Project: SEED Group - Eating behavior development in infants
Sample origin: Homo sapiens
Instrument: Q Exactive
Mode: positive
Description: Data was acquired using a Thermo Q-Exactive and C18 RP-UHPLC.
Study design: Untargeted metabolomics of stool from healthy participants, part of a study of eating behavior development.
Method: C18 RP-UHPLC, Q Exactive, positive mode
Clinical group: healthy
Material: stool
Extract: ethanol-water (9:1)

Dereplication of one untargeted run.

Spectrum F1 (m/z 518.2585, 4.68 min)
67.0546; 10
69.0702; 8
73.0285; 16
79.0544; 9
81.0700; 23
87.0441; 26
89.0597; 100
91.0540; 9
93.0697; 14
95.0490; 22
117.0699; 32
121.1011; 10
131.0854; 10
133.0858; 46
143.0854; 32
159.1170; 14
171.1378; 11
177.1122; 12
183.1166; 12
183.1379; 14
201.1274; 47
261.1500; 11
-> Fragments: 201.1274 C14H17O+, 89.0597 C4H9O2+. C24H40NO11+; most likely C24H36O11 as [M+NH4]+. No structure assigned.

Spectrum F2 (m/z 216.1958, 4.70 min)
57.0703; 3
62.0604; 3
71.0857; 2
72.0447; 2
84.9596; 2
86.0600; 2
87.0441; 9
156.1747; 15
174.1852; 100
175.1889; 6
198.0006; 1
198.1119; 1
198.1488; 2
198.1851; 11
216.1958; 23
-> Main product ions: 198.1851 C12H24NO+, 174.1852 C10H24NO+, 156.1747 C10H22N+, 87.0441 C4H7O2+. The ion is C12H26NO2+. Class: Carboxylic acids and derivatives.

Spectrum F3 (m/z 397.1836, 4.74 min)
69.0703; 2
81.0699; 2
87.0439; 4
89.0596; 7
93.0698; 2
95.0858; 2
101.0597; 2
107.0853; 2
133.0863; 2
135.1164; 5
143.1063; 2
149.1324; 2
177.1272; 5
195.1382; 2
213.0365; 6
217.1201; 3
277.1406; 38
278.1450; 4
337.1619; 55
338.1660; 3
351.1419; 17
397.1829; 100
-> Fragment formulas: 337.1619 C16H26NaO6+, 277.1406 C14H22NaO4+. C18H30NaO8+; most likely C18H30O8 as [M+Na]+. No structure assigned.

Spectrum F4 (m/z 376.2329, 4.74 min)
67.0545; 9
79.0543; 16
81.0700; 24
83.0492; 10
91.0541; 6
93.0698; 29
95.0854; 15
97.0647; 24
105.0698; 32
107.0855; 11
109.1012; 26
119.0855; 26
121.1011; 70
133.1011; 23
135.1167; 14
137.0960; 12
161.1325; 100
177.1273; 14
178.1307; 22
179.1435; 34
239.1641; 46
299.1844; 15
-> Fragment formulas: 239.1641 C14H23O3+, 179.1435 C12H19O+, 161.1325 C12H17+, 121.1011 C9H13+, 105.0698 C8H9+, 93.0698 C7H9+. C18H34NO7+; most likely C18H30O7 as [M+NH4]+. No structure assigned.

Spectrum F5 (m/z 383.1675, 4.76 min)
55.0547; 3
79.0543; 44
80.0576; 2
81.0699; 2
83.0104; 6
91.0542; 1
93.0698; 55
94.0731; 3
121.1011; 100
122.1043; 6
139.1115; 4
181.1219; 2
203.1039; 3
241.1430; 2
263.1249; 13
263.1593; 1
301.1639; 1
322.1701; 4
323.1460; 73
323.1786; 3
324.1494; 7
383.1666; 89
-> Assigned ions: 323.1460 C15H24NaO6+, 121.1011 C9H13+, 93.0698 C7H9+. C17H28NaO8+; most likely C17H28O8 as [M+Na]+. No structure assigned. Class: Carboxylic acids and derivatives.
Structure candidates for C17H28O8 [M+Na]+, most likely first: 4,6,8-triacetyloxynonan-2-yl acetate, CC(=O)OC(C)CC(CC(CC(C)OC(C)=O)OC(C)=O)OC(C)=O: 0.06; [(2R,3R,4R,5S)-3,4,5-triacetyloxynonan-2-yl] acetate, CCCCC(OC(C)=O)C(OC(C)=O)C(OC(C)=O)C(C)OC(C)=O: 0.04; none of these: 0.90

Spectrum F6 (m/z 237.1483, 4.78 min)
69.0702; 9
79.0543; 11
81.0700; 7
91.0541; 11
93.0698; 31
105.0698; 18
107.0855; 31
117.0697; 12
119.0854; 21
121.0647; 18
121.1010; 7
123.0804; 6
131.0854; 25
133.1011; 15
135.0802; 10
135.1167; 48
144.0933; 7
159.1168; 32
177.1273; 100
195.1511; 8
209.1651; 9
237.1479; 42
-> Peaks explained: 177.1273 C12H17O+, 159.1168 C12H15+, 135.1167 C10H15+, 131.0854 C10H11+, 107.0855 C8H11+, 93.0698 C7H9+. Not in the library, but it fragments like Jasmonic acid (CCC=CCC1C(=O)CCC1CC(=O)O) offset by +26.0157 = +C2H2. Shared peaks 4, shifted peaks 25. Ion C14H21O3+, neutral C14H20O3. Treat the relationship as a lead only.

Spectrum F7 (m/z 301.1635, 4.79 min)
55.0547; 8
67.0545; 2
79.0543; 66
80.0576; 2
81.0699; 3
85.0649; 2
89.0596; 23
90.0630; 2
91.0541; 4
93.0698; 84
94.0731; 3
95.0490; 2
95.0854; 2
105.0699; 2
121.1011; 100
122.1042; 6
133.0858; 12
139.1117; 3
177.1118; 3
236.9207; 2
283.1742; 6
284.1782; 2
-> Peaks explained: 121.1011 C9H13+, 93.0698 C7H9+, 91.0541 C7H7+, 89.0596 C4H9O2+, 79.0543 C6H7+, 55.0547 C4H7+. C15H25O6+; most likely C15H24O6 as [M+H]+. No structure assigned.

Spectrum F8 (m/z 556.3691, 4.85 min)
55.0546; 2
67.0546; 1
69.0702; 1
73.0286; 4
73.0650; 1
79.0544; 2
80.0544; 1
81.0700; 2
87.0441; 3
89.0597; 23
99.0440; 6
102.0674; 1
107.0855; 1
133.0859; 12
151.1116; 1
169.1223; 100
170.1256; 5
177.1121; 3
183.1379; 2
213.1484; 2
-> Peaks explained: 169.1223 C10H17O2+, 99.0440 C5H7O2+, 89.0597 C4H9O2+. C26H54NO11+; most likely C26H50O11 as [M+NH4]+. No structure assigned.
Structure candidates for C26H50O11 [M+NH4]+, most likely first: C=CCCCCCC(=O)OCCOCCOCCOCCOCCOCCOCCOCCOCCO (in silico): 0.10; none of these: 0.90

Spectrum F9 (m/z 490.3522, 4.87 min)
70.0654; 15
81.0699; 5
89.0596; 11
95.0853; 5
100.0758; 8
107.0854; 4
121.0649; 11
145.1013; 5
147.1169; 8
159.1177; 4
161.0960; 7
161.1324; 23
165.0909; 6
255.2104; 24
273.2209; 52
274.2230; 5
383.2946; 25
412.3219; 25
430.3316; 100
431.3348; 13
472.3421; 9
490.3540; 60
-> Fragments: 430.3316 C27H44NO3+, 412.3219 C27H42NO2+, 383.2946 C26H39O2+, 273.2209 C19H29O+, 255.2104 C19H27+, 161.1324 C12H17+. The ion is C29H48NO5+. Class: Steroids and steroid derivatives.

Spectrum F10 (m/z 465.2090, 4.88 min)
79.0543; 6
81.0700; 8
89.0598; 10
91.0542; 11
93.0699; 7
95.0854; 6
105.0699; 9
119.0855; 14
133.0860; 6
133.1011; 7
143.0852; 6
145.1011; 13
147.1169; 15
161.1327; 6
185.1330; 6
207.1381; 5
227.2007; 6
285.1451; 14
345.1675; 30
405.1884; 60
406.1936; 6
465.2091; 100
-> Main product ions: 405.1884 C20H30NaO7+, 345.1675 C18H26NaO5+, 285.1451 C16H22NaO3+, 147.1169 C11H15+, 145.1011 C11H13+, 119.0855 C9H11+. C22H34NaO9+; most likely C22H34O9 as [M+Na]+. No structure assigned.

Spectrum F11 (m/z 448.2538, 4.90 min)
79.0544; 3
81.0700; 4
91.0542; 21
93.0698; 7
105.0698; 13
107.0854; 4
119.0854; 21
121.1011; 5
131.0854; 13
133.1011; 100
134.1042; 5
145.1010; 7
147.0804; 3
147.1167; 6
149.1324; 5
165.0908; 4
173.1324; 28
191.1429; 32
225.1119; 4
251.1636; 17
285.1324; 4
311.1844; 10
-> Fragment formulas: 191.1429 C13H19O+, 173.1324 C13H17+, 119.0854 C9H11+. C21H38NO9+; most likely C21H34O9 as [M+NH4]+. No structure assigned.

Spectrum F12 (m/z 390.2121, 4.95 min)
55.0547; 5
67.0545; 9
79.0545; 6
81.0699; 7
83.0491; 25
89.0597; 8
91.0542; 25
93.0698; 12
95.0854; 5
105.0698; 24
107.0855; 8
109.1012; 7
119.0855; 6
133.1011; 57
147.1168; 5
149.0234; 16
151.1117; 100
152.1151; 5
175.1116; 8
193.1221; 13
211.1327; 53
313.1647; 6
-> Peaks explained: 211.1327 C12H19O3+, 151.1117 C10H15O+, 91.0542 C7H7+, 83.0491 C5H7O+. C18H32NO8+; most likely C18H28O8 as [M+NH4]+. No structure assigned.

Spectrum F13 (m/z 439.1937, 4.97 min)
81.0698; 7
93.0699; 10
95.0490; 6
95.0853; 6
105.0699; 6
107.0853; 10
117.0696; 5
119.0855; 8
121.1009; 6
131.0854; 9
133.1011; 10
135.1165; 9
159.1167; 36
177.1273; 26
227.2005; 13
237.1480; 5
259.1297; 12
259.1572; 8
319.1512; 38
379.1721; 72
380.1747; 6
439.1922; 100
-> Peaks explained: 379.1721 C18H28NaO7+, 319.1512 C16H24NaO5+, 159.1167 C12H15+. C20H32NaO9+; most likely C20H32O9 as [M+Na]+. No structure assigned. Class: Carboxylic acids and derivatives.

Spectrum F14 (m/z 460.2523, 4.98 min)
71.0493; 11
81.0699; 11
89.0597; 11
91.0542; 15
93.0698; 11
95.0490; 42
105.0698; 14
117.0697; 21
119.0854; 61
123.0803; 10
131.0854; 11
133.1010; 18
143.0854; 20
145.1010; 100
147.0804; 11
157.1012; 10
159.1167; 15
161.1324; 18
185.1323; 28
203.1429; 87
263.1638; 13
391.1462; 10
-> Main product ions: 203.1429 C14H19O+, 145.1010 C11H13+. C22H38NO9+; most likely C22H34O9 as [M+NH4]+. No structure assigned.

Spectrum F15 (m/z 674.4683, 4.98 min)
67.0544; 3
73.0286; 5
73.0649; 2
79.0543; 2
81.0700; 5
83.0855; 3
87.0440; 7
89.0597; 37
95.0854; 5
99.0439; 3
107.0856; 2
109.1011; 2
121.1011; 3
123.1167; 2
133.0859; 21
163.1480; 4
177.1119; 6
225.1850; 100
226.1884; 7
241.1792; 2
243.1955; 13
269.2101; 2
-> Main product ions: 243.1955 C14H27O3+, 225.1850 C14H25O2+, 89.0597 C4H9O2+. C32H68NO13+; most likely C32H64O13 as [M+NH4]+. No structure assigned.
Structure candidates for C32H64O13 [M+NH4]+, most likely first: O=C(CCCCCCCCCCCO)OCCOCCOCCOCCOCCOCCOCCOCCOCCOCCO (in silico): 0.12; O=C(O)CCCCCCCCCCCOCCOCCOCCOCCOCCOCCOCCOCCOCCOCCO (in silico): 0.03; none of these: 0.85

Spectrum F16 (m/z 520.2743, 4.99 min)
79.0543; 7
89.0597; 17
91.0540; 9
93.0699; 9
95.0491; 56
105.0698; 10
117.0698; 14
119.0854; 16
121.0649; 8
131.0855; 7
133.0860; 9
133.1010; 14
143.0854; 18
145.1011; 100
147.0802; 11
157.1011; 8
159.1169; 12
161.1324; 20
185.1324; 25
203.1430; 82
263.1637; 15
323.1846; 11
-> Fragments: 203.1430 C14H19O+, 185.1324 C14H17+, 161.1324 C12H17+, 145.1011 C11H13+, 143.0854 C11H11+, 95.0491 C6H7O+. C24H42NO11+; most likely C24H38O11 as [M+NH4]+. No structure assigned.

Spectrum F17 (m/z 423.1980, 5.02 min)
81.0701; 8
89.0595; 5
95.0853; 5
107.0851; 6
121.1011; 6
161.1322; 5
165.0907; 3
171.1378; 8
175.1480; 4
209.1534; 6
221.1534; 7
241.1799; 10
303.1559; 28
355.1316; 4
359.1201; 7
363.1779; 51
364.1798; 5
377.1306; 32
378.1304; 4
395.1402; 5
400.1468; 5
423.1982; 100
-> Main product ions: 363.1779 C18H28NaO6+, 303.1559 C16H24NaO4+, 241.1799 C14H25O3+, 221.1534 C14H21O2+, 171.1378 C10H19O2+, 81.0701 C6H9+. C20H32NaO8+; most likely C20H32O8 as [M+Na]+. No structure assigned.

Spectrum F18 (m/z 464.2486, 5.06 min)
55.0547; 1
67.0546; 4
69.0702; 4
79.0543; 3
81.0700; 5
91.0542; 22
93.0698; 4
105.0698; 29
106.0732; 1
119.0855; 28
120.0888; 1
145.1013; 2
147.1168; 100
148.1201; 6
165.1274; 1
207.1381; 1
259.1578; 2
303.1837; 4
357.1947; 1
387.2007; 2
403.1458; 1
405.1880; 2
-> Peaks explained: 147.1168 C11H15+, 119.0855 C9H11+, 105.0698 C8H9+, 91.0542 C7H7+. C21H38NO10+; most likely C21H34O10 as [M+NH4]+. No structure assigned. Class: Carboxylic acids and derivatives.

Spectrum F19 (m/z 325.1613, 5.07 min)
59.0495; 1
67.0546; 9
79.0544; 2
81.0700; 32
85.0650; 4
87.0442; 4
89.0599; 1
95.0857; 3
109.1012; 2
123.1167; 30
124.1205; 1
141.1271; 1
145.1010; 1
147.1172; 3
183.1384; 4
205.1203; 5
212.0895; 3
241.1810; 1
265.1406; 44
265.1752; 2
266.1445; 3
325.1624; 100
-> Fragments: 265.1406 C13H22NaO4+, 123.1167 C9H15+, 81.0700 C6H9+, 67.0546 C5H7+. C15H26NaO6+; most likely C15H26O6 as [M+Na]+. No structure assigned. Class: Carboxylic acids and derivatives.
Structure candidates for C15H26O6 [M+Na]+, most likely first: (3,6-diacetyloxy-2,4-dimethylheptyl) acetate, CC(=O)OCC(C)C(OC(C)=O)C(C)CC(C)OC(C)=O: 0.05; [(3R,4S,6R)-4,6-diacetyloxy-7-methyloctan-3-yl] acetate, CCC(OC(C)=O)C(CC(OC(C)=O)C(C)C)OC(C)=O: 0.04; CCCCCC(OC(C)=O)C(CCOC(C)=O)OC(C)=O (in silico): 0.03; none of these: 0.88

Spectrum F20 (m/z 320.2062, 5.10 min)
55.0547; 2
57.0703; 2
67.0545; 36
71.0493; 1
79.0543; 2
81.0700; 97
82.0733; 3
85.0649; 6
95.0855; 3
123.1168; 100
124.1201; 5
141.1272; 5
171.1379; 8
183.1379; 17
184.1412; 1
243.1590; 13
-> Peaks explained: 123.1168 C9H15+, 81.0700 C6H9+, 67.0545 C5H7+. The ion is C15H30NO6+.

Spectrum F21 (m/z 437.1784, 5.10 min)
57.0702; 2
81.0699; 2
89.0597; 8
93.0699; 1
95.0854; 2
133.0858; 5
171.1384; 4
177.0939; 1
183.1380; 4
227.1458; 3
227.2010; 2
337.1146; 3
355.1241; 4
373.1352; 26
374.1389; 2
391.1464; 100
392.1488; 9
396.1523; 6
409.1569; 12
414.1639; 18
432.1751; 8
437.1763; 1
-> Not annotated.

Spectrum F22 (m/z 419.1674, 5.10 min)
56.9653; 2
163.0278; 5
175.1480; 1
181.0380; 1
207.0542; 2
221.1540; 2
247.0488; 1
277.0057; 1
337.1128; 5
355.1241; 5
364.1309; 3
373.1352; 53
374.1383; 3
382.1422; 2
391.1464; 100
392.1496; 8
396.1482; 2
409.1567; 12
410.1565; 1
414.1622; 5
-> No confident match or formula.

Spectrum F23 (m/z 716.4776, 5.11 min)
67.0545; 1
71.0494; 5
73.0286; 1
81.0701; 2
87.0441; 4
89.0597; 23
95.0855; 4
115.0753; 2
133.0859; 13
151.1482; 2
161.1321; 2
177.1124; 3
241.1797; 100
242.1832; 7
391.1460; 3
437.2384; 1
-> Assigned ions: 241.1797 C14H25O3+, 89.0597 C4H9O2+, 71.0494 C4H7O+. C34H70NO14+; most likely C34H66O14 as [M+NH4]+. No structure assigned.

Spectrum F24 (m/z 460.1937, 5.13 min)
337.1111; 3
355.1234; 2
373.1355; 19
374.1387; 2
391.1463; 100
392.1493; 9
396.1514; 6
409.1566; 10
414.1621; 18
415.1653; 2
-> Unassigned.

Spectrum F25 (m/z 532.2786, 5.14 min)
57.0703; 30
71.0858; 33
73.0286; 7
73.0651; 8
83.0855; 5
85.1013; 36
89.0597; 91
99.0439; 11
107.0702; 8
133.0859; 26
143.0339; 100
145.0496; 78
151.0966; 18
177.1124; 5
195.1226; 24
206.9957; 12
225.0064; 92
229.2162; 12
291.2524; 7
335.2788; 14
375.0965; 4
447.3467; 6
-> Peaks explained: 225.0064 C6H9O7S+, 145.0496 C6H9O4+, 143.0339 C6H7O4+, 89.0597 C4H9O2+. C22H46NO11S+; most likely C22H42O11S as [M+NH4]+. No structure assigned. Class: Fatty Acyls.
